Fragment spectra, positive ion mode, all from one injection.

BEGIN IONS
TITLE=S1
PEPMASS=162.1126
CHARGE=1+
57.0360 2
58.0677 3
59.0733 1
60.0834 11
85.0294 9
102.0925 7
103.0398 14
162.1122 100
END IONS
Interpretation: The ion is C7H16NO3+. Retention time: 0.4 min.
Peak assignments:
- m/z 162.1122 C7H16NO3+ precursor
- m/z 103.0398 C4H7O3+ (loss of C3H9N)
- m/z 102.0925 C5H12NO+ (loss of C2H4O2)
- m/z 85.0294 C4H5O2+ (loss of C3H11NO)

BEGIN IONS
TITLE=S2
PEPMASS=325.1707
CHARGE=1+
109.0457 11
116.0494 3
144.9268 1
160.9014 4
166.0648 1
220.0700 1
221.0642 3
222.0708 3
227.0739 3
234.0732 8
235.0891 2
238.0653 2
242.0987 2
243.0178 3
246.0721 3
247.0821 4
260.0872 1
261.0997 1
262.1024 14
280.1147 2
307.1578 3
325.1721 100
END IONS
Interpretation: Putatively Citalopram (C20H21FN2O, [M+H]+): CN(C)CCCC1(c2ccc(F)cc2)OCc2cc(C#N)ccc21 Stereochemistry is not determined. Retention time: 0.5 min.
Peak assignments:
- m/z 325.1721 C20H22FN2O+ precursor
- m/z 280.1147 C18H15FNO+ (loss of C2H7N)
- m/z 262.1024 C18H13FN+ (loss of C2H9NO)
- m/z 242.0987 C15H13FNO+ (loss of C5H9N)
- m/z 238.0653 C15H9FNO+ (*C1(c2ccc(F)cc2)OCc2cc(C#N)ccc21)
- m/z 227.0739 C14H10FNO+•
- m/z 222.0708 C15H9FN+ (loss of C5H13NO)
- m/z 221.0642 C15H8FN+•
- m/z 220.0700 C16H9F+•
- m/z 166.0648 C12H8N+ (loss of C8H14FNO)
- m/z 116.0494 C8H6N+
- m/z 109.0457 C7H6F+ fluorobenzyl

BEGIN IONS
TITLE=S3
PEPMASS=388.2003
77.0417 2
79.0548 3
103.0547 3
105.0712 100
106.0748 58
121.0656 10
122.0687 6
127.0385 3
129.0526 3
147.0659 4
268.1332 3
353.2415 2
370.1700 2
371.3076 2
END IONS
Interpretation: Unknown. Retention time: 0.5 min.

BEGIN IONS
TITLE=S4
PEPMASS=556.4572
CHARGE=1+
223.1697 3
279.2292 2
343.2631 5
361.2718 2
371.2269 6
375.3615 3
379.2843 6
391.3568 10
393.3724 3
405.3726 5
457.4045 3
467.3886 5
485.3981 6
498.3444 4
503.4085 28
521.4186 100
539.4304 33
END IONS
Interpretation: Formula C32H58O6 ([M+NH4]+), rings plus double bonds: 4. No structure assigned. Retention time: 1.6 min.
Peak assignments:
- m/z 539.4304 C32H59O6+ (loss of NH3)
- m/z 521.4186 C32H57O5+ (loss of H2O + NH3)
- m/z 503.4085 C32H55O4+ (loss of 2 H2O + NH3)
- m/z 485.3981 C32H53O3+ (loss of H9NO3)
- m/z 467.3886 C32H51O2+ (loss of H11NO4)
- m/z 405.3726 C27H49O2+ (loss of C5H13NO4)
- m/z 391.3568 C26H47O2+ (loss of C6H15NO4)

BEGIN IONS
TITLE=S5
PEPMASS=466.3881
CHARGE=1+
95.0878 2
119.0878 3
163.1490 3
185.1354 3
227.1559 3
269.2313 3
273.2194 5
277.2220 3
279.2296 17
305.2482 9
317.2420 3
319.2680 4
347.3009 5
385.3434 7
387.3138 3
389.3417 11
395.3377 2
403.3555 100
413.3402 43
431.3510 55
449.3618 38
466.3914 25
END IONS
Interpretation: The ion is C28H52NO4+. Retention time: 2.1 min.
Peak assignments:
- m/z 466.3914 C28H52NO4+ precursor
- m/z 449.3618 C28H49O4+ (loss of NH3)
- m/z 431.3510 C28H47O3+ (loss of H2O + NH3)
- m/z 413.3402 C28H45O2+ (loss of 2 H2O + NH3)
- m/z 403.3555 C27H47O2+ (loss of CH5NO2)
- m/z 389.3417 C26H45O2+ (loss of C2H7NO2)
- m/z 305.2482 C20H33O2+ (loss of C8H19NO2)

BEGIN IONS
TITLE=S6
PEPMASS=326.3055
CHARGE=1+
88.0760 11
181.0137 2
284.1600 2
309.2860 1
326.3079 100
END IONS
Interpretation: The ion is C20H40NO2+. Retention time: 3.2 min.
Peak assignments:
- m/z 326.3079 C20H40NO2+ precursor
- m/z 88.0760 C4H10NO+

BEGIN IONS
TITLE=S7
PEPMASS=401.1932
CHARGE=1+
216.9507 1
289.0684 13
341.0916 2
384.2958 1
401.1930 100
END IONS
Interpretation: The ion is C21H30NaO6+. Retention time: 3.7 min.
Peak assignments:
- m/z 401.1930 C21H30NaO6+ precursor
- m/z 289.0684 C13H14NaO6+ (loss of C8H16)

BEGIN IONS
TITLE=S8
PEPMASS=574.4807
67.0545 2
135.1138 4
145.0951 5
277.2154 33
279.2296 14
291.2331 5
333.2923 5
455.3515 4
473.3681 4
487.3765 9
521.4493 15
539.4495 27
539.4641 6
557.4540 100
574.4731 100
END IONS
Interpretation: Not annotated. Retention time: 3.7 min.

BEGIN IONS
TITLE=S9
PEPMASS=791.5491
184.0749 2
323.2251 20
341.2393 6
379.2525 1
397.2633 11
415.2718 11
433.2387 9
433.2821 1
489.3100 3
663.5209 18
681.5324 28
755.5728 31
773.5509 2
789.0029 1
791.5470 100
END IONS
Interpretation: Not annotated. Retention time: 3.8 min.

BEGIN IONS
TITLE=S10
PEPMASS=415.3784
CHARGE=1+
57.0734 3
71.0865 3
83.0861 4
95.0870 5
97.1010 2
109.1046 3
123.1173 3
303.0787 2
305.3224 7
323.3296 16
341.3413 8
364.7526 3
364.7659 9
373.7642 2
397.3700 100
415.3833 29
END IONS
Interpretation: The ion is C25H51O4+. Retention time: 5.6 min.
Peak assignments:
- m/z 415.3833 C25H51O4+ precursor
- m/z 397.3700 C25H49O3+ (loss of H2O)
- m/z 341.3413 C22H45O2+ (loss of C3H6O2)
- m/z 323.3296 C22H43O+ (loss of C3H8O3)
- m/z 305.3224 C22H41+ (loss of C3H10O4)
- m/z 83.0861 C6H11+

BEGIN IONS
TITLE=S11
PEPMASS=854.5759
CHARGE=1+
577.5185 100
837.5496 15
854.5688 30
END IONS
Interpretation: PI 34:1, C43H81O13P, [M+NH4]+; phosphatidylinositol by its class-specific fragments. Sum composition; the individual chains are not resolved. Retention time: 5.7 min.
Peak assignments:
- m/z 854.5688 C43H85NO13P+ precursor
- m/z 837.5496 C43H82O13P+ (loss of NH3)
- m/z 577.5185 C37H69O4+

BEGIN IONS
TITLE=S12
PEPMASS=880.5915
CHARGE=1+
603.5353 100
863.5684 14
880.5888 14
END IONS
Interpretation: Ion C45H87NO13P+, likely [M+NH4]+ of C45H83O13P; structure open. Retention time: 5.9 min.
Peak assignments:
- m/z 880.5888 C45H87NO13P+ precursor
- m/z 863.5684 C45H84O13P+ (loss of NH3)
- m/z 603.5353 C39H71O4+

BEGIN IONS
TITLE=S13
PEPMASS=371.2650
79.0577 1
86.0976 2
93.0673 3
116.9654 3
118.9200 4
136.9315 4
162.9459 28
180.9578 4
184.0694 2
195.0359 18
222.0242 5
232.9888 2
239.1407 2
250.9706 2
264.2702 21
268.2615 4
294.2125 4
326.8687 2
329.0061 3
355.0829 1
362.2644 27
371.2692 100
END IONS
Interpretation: Unknown. Retention time: 6.0 min.

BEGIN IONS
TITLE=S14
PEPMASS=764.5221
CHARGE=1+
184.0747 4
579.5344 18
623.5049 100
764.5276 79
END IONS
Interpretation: The ion is C43H75NO8P+. Retention time: 6.3 min.
Peak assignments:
- m/z 764.5276 C43H75NO8P+ precursor
- m/z 623.5049 C41H67O4+ (loss of C2H8NO4P)
- m/z 579.5344 C37H71O4+ (loss of C6H4NO4P)

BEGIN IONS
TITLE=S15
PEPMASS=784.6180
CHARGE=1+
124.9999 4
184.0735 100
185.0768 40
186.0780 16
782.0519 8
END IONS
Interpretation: The ion is C45H87NO7P+. Likely class: Glycerophospholipids. Retention time: 6.4 min.
Peak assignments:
- m/z 184.0735 C5H15NO4P+

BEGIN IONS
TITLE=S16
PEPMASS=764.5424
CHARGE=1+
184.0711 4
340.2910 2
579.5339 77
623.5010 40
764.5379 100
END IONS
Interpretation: PS 34:0, C40H78NO10P, [M+H]+; phosphatidylserine by its class-specific fragments. Retention time: 6.5 min.
Peak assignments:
- m/z 764.5379 C40H79NO10P+ precursor
- m/z 623.5010 C34H72O7P+ (loss of C6H7NO3)
- m/z 579.5339 C37H71O4+ (loss of C3H8NO6P)

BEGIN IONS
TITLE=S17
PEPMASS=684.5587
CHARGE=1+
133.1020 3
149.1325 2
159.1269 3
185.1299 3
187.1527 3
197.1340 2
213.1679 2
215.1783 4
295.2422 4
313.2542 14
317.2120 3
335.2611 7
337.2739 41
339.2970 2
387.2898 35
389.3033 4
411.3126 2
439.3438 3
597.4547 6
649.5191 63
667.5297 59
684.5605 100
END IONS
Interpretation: diacylglycerol; DG 18:2_22:5; C43H70O5; [M+NH4]+. Double-bond positions are not determined. Retention time: 7.4 min.
Peak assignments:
- m/z 684.5605 C43H74NO5+ precursor
- m/z 667.5297 C43H71O5+ (loss of NH3)
- m/z 649.5191 C43H69O4+ (loss of H2O + NH3)
- m/z 597.4547 C38H61O5+ (loss of C5H13N)
- m/z 439.3438 C26H47O5+
- m/z 387.2898 C25H39O3+
- m/z 337.2739 C21H37O3+
- m/z 335.2611 C24H33N+•
- m/z 313.2542 C22H33O+
- m/z 295.2422 C22H31+
- m/z 133.1020 C10H13+

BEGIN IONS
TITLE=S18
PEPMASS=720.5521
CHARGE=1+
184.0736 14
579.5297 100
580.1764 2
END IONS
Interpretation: The ion is C39H79NO8P+. Likely class: Glycerophospholipids. Retention time: 7.8 min.
Peak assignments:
- m/z 184.0736 C5H15NO4P+

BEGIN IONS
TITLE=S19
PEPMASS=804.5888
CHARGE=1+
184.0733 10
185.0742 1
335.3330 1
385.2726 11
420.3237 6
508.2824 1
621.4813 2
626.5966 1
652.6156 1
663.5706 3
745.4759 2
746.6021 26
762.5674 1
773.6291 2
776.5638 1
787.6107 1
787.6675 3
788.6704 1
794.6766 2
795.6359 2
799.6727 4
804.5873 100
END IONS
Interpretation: The ion is C47H83NO7P+. Retention time: 7.8 min.
Peak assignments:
- m/z 804.5873 C47H83NO7P+ precursor
- m/z 776.5638 C45H79NO7P+ (loss of C2H4)
- m/z 746.6021 C46H83O5P+•
- m/z 508.2824 C27H43NO6P+
- m/z 420.3237 C22H47NO4P+
- m/z 184.0733 C5H15NO4P+

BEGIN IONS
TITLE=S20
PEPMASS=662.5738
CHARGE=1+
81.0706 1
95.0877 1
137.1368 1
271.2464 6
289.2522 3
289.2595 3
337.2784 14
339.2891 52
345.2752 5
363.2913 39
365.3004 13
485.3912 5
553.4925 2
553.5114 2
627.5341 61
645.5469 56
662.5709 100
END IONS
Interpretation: The ion is C41H76NO5+. Retention time: 7.9 min.
Peak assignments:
- m/z 662.5709 C41H76NO5+ precursor
- m/z 645.5469 C41H73O5+ (loss of NH3)
- m/z 627.5341 C41H71O4+ (loss of H2O + NH3)
- m/z 363.2913 C23H39O3+
- m/z 339.2891 C21H39O3+
- m/z 337.2784 C24H35N+•
- m/z 289.2522 C20H33O+

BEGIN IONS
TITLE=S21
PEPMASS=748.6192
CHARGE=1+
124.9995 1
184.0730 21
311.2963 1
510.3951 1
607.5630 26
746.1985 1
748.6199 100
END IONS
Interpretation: [M+H]+ of PC O-34:0, C42H86NO7P (rule-based lipid annotation). Retention time: 7.9 min.
Peak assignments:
- m/z 748.6199 C42H87NO7P+ precursor
- m/z 184.0730 C5H15NO4P+

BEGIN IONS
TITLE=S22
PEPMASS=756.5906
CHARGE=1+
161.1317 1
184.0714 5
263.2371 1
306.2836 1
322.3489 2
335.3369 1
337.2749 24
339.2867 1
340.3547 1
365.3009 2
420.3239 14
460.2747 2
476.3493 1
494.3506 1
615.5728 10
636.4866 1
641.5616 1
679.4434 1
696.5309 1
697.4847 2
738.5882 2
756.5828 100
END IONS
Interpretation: The ion is best explained as C43H83NO7P+. Retention time: 8.0 min.
Peak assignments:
- m/z 615.5728 C41H75O3+ (loss of C2H8NO4P)
- m/z 420.3239 C22H47NO4P+
- m/z 337.2749 C21H37O3+
- m/z 322.3489 C22H44N+
- m/z 263.2371 C18H31O+

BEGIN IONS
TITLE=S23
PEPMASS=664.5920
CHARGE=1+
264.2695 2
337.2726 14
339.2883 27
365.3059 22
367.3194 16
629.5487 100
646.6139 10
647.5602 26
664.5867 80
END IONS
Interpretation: Ion C41H78NO5+, likely [M+NH4]+ of C41H74O5; structure open. Retention time: 8.3 min.
Peak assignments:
- m/z 664.5867 C41H78NO5+ precursor
- m/z 647.5602 C41H75O5+ (loss of NH3)
- m/z 629.5487 C41H73O4+ (loss of H2O + NH3)
- m/z 367.3194 C23H43O3+
- m/z 365.3059 C23H41O3+
- m/z 339.2883 C21H39O3+
- m/z 337.2726 C21H37O3+

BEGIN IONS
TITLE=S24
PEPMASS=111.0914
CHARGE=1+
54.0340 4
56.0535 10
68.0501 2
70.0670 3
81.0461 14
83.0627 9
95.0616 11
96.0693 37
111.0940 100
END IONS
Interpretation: Level 2: 2-Ethyl-4-methyl-1H-imidazole | C6H10N2 | [M+H]+ | CCc1nc(C)c[nH]1. Retention time: 8.8 min.
Peak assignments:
- m/z 95.0616 C5H7N2+ (loss of CH4)

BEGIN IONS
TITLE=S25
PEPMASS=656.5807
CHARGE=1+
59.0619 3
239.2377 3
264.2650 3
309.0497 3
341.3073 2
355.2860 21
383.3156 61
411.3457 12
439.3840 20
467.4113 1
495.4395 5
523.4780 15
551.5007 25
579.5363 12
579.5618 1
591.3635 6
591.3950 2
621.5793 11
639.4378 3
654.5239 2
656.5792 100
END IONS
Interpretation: The ion is C39H78NO6+. Likely class: Glycerolipids. Retention time: 8.8 min.
Peak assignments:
- m/z 656.5792 C39H78NO6+ precursor
- m/z 579.5363 C37H71O4+ (loss of C2H7NO2)
- m/z 523.4780 C36H61NO+•
- m/z 495.4395 C31H59O4+ (loss of C8H19NO2)
- m/z 411.3457 C25H47O4+
- m/z 383.3156 C23H43O4+
- m/z 355.2860 C21H39O4+
- m/z 239.2377 C16H31O+

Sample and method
Organism: Homo sapiens
Study design: Fasted plasma from bipolar disorder patients and healthy controls was profiled by lipidomics after a 7-day diet journaling period. The aim is to find differences in lipid concentrations between bipolar and control subjects while correcting for diet, age, gender and medication.
Material: fasted plasma
Method: positive mode QTOF
Clinical group: bipolar disorder (type I)
Dataset: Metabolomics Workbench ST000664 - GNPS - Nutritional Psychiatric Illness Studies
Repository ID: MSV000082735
